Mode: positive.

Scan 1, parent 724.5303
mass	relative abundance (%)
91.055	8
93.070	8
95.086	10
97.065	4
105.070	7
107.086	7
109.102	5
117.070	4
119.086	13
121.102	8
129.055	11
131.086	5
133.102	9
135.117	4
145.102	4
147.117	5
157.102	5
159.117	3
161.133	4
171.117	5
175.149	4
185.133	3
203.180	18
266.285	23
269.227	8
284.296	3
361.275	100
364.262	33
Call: Ion formula C41H75NO7P+; adduct and structure open. Eluted at 20.2 min.
Peak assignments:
  91.055 C7H7+
  93.070 C7H9+
  95.086 C7H11+
  105.070 C8H9+
  107.086 C8H11+
  109.102 C8H13+
  117.070 C9H9+
  119.086 C9H11+
  121.102 C9H13+
  129.055 C6H9O3+
  131.086 C10H11+
  133.102 C10H13+
  135.117 C10H15+
  147.117 C11H15+
  157.102 C12H13+
  171.117 C13H15+
  203.180 C15H23+
  266.285 C18H36N+
  269.227 C20H29+
  361.275 C23H37O3+
  364.262 C18H39NO4P+

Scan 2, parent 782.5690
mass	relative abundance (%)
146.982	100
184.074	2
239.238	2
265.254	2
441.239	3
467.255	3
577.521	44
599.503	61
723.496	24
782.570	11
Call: Lipid PC 34:1 (C42H82NO8P, [M+Na]+); chains and positions are not fixed. Eluted at 20.5 min.
Peak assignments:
  146.982 C2H5NaO4P+
  577.521 C37H69O4+
  599.503 C37H68NaO4+
  723.496 C39H73NaO8P+ (C3H9N lost)
  782.570 precursor

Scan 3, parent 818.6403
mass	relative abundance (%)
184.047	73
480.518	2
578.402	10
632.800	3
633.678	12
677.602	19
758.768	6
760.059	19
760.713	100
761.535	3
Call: Not annotated. Eluted at 20.5 min.

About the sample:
Organism: Homo sapiens
MS platform: LTQ Orbitrap Velos
Preparation in this study: Bligh-Dyer chloroform/methanol/water extraction with internal standards; reverse-phase CSH C18 LC-MS/MS on Velos Orbitrap, positive mode, 34 min gradient.
Study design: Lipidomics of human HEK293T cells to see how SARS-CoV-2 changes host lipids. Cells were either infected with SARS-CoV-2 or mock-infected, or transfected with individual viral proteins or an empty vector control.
Run details: strain: HEK293T; treatment: viral protein NSP12 plasmid; material: cells; time: 48 h
Title: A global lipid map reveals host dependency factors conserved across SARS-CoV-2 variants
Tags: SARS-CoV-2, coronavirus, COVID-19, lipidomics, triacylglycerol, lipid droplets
